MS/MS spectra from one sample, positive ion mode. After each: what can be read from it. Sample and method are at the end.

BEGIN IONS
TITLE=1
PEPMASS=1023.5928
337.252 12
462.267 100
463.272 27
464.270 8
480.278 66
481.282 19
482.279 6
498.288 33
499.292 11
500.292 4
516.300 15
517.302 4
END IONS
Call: Unknown. It comes off at 259 s.

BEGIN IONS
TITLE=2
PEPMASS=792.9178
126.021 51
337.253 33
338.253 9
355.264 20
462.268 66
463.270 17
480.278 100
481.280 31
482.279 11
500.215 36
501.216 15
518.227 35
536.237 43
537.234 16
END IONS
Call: No annotation. It comes off at 239 s.

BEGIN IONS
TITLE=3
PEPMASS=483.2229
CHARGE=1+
151.075 100 C9H11O2+
152.078 11
175.076 11 C11H11O2+
177.090 3
191.106 19 C12H15O2+
217.086 6 C13H13O3+
247.096 4
271.169 7 C18H23O2+
289.180 12 C18H25O3+
372.194 4
END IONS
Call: C24H35O10+; most likely C24H34O10 as [M+H]+. No structure assigned. Confidence 0.92. It comes off at 273 s.

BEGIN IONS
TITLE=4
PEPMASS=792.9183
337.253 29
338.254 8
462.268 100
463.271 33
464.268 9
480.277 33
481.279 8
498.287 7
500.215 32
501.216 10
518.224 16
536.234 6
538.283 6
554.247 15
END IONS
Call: No annotation. It comes off at 260 s.

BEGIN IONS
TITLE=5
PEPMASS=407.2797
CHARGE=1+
145.101 30 C11H13+
147.116 23 C11H15+
159.117 21 C12H15+
197.133 28 C15H17+
199.148 35 C15H19+
213.164 56 C16H21+
227.143 20
243.137 64
307.243 71
308.246 19
335.237 39 C24H31O+ (loss of H8O4)
353.247 100 C24H33O2+ (loss of 3 H2O)
354.252 28
371.257 24 C24H35O3+ (loss of 2 H2O)
END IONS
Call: Putatively 3-alpha-7-beta-12-keto (C24H38O5, [M+H]+): C1CC(C(C)CCC(=O)O)C2(C)C(=O)CC3C(C(O)CC4CC(O)CCC43C)C12. It comes off at 296 s.

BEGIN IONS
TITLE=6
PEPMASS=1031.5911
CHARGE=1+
337.254 16
338.254 6 C16H36NO6+
462.267 100
463.270 31
464.269 9
480.278 49
481.280 16
482.280 5
496.275 8
498.289 30
499.289 9
516.300 12
538.281 4
554.245 3
END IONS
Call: Composition C52H91N2O14S2+; not identified further. Confidence 1.00. It comes off at 265 s.
Possible structures for C26H45NO7S [2M+H]+ (probability): 0.30 Taurocholic acid, CC(CCC(=O)NCCS(=O)(=O)O)C1CCC2C3C(O)CC4CC(O)CCC4(C)C3CC(O)C12C; 0.03 CC1CC(O)CC2CC(O)C3C(CC(O)C4(C)C(C(C)CCC(=O)NCCS(=O)(=O)O)CCC34)C12; 0.67 none of these

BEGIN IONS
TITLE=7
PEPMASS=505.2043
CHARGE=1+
151.075 11 C9H11O2+
199.021 8 C6H8NaO6+
329.173 100 C18H26NaO4+
330.176 22
331.181 3
355.265 8
363.151 9
505.204 47 C24H34NaO10+ precursor
END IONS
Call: C24H34NaO10+; most likely C24H34O10 as [M+Na]+. No structure assigned. Confidence 0.94. It comes off at 274 s.

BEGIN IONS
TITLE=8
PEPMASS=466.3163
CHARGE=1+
158.080 17 C7H12NO3+
159.117 19 C12H15+
199.148 22 C15H19+
201.164 15 C15H21+
209.132 21 C16H17+
211.148 15 C16H19+
213.164 23
227.142 27 C16H19O+
227.180 14 C17H23+
319.243 39 C24H31+
337.252 77 C24H33O+
338.255 23
412.285 100 C26H38NO3+ (loss of 3 H2O)
413.288 30
END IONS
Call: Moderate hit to glycocholic acid, CC(CCC(O)=NCC(=O)O)C1CCC2C3C(O)CC4CC(O)CCC4(C)C3CC(O)C12C; C26H43NO6 as [M+H]+. The formula is firmer than the structure. Alternative with the same formula: glycohyocholic acid (CC(CCC(=O)NCC(=O)O)C1CCC2C3C(O)C(O)C4CC(O)CCC4(C)C3CCC12C). It comes off at 286 s.

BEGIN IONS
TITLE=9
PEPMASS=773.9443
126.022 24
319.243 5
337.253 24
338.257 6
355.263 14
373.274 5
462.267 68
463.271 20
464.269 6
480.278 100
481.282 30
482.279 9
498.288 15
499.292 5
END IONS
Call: No confident match or formula. It comes off at 234 s.

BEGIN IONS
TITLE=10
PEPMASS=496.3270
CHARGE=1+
106.049 20 C3H8NO3+
126.022 13
188.092 11 C8H14NO4+ from *C(C)CCC(=O)NC(CO)C(=O)O
209.133 16
213.164 17 C16H21+
227.143 22 C16H19O+
319.243 40 C24H31+
337.253 100 C24H33O+
338.256 27
355.264 13 C24H35O2+
380.296 23
442.296 71 C27H40NO4+ (loss of 3 H2O)
443.300 23
444.295 17
END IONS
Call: Putatively Ser-CA (C27H45NO7, [M+H]+): CC(CCC(=O)NC(CO)C(=O)O)C1CCC2C3C(O)CC4CC(O)CCC4(C)C3CC(O)C12C. It comes off at 278 s.

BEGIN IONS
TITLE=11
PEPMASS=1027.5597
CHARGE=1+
335.237 9 C24H31O+
353.248 6 C24H33O2+
460.252 19
461.257 5
478.262 47
479.266 14
480.267 4
496.273 100
497.277 28
498.274 8
514.284 68
515.287 21
516.286 6
1027.560 8 C52H87N2O14S2+ precursor
END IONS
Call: Composition C52H87N2O14S2+; not identified further. Confidence 0.99. It comes off at 245 s.

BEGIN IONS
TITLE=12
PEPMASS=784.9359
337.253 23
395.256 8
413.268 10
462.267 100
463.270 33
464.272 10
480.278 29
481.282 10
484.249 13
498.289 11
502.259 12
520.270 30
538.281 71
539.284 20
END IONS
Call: Unknown. It comes off at 261 s.

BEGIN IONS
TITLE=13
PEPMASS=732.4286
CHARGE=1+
120.081 28
167.081 12 C8H11N2O2+
171.112 21 C8H15N2O2+
185.092 32 C8H13N2O3+
201.123 13 C9H17N2O3+
231.170 18 C11H23N2O3+
280.165 26 C14H22N3O3+
298.177 22 C15H20N7+
318.184 14 C22H24NO+
332.159 13 C17H22N3O4+
415.255 100 C19H35N4O6+
416.259 21
562.323 29 C28H44N5O7+
732.430 11 C36H58N7O9+ precursor
END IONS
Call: C36H58N7O9+; most likely C36H57N7O9 as [M+H]+. No structure assigned. Confidence 0.92. It comes off at 240 s.

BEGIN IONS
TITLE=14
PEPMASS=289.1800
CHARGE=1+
135.080 16 C9H11O+
149.095 9 C10H13O+
151.075 100 C9H11O2+
163.111 13 C11H15O+
173.096 10 C12H13O+
176.083 20 C11H12O2+•
177.091 37 C11H13O2+
189.091 20 C12H13O2+
190.097 9
191.107 98 C12H15O2+ (loss of C6H10O)
203.107 27 C13H15O2+ (loss of C5H10O)
205.122 10 C13H17O2+ (loss of C5H8O)
215.107 11 C14H15O2+ (loss of C4H10O)
256.146 11 C17H20O2+•
END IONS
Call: Composition C18H25O3+; not identified further. Confidence 1.00. It comes off at 273 s.

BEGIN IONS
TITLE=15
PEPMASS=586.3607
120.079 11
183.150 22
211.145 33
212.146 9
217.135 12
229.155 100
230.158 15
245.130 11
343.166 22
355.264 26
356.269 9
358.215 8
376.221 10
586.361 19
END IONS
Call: Unknown. It comes off at 256 s.

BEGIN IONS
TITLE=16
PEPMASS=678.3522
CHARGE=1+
126.021 6 C2H8NO3S+
208.064 4
227.143 5 C16H19O+
319.243 8 C24H31+
337.253 31 C24H33O+
338.256 9
462.268 100 C22H40NO9+
463.271 31
464.269 7
480.278 13
481.281 4
498.289 3
END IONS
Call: C32H56NO12S+; most likely C32H55NO12S as [M+H]+. No structure assigned. Confidence 0.95. It comes off at 248 s.
Possible structures for C32H55NO12S [M+H]+ (probability): 0.43 CC(CCC(=O)NCCS(=O)(=O)O)C1CCC2C3C(O)CC4CC(OC5OC(CO)C(O)C(O)C5O)CCC4(C)C3CC(O)C12C; 0.57 none of these

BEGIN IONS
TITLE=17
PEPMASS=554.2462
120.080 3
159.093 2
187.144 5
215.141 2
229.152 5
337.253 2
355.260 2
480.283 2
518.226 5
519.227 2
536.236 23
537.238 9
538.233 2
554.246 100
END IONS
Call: Unknown. It comes off at 236 s.

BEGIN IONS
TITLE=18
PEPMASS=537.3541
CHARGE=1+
126.022 23
129.066 18 C5H9N2O2+
130.049 40 C5H8NO3+
147.077 59 C5H11N2O3+
287.225 24
319.243 33
337.252 100
338.254 35
411.323 18
412.307 69
413.308 18
483.322 75 C29H43N2O4+ (loss of 3 H2O)
484.324 19
534.283 18
END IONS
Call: Tentative: Gln-CA (C29H48N2O7, [M+H]+), C1(C(C)CCC(=O)NC(CCC(N)=O)C(=O)O)CCC2C3C(O)CC4CC(O)CCC4(C)C3CC(O)C12C, or a close isomer. It comes off at 275 s.

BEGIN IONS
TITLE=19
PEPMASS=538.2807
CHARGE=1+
126.022 13 C2H8NO3S+
148.003 100
337.254 9 C19H38NaOS+
355.261 7 C22H36NaO2+
395.257 8 C21H40NaO3S+
462.268 8 C26H40NO4S+ (loss of H5NaO3)
484.247 11
502.260 26
503.264 9
518.226 21
519.227 6
520.269 16 C26H43NNaO6S+ (loss of H2O)
536.235 32
538.281 11 C26H45NNaO7S+ precursor
END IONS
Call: C26H45NNaO7S+; most likely C26H45NO7S as [M+Na]+. No structure assigned. Class: Steroids and steroid derivatives. Confidence 0.99. It comes off at 237 s.
Possible structures for C26H45NO7S [M+Na]+ (probability): 0.30 taurohyocholic acid, CC(CCC(=O)NCCS(=O)(=O)O)C1CCC2C3C(O)C(O)C4CC(O)CCC4(C)C3CCC12C; 0.04 CC(CCC(=O)NCCS(=O)(=O)O)C1CCC2C3C(O)CC4CC(O)CCC4(C)C3C(O)CC12C; 0.04 CC(CCC(=O)NCCS(=O)(=O)O)C1CCC2C3CC(O)C4CC(O)CCC4(C)C3CC(O)C12C; 0.62 none of these

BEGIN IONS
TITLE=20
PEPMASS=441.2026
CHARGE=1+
117.033 4 C8H5O+
145.028 31 C9H5O2+
146.031 4
149.059 4 C9H9O2+ from *C=Cc1ccc(O)c(OC)c1
177.055 100 C10H9O3+ feruloyl acylium
178.058 12
248.128 3 C14H18NO3+ from *CCCCNC(=O)C=Cc1ccc(O)c(OC)c1
265.156 10
END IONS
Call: [M+H]+ of Diferuloyl putrescine (C24H28N2O6); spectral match. COc1cc(C=CC(=O)NCCCCNC(=O)C=Cc2ccc(O)c(OC)c2)ccc1O. It comes off at 242 s.

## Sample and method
Source: Mus musculus
Mass spectrometer: impact
Study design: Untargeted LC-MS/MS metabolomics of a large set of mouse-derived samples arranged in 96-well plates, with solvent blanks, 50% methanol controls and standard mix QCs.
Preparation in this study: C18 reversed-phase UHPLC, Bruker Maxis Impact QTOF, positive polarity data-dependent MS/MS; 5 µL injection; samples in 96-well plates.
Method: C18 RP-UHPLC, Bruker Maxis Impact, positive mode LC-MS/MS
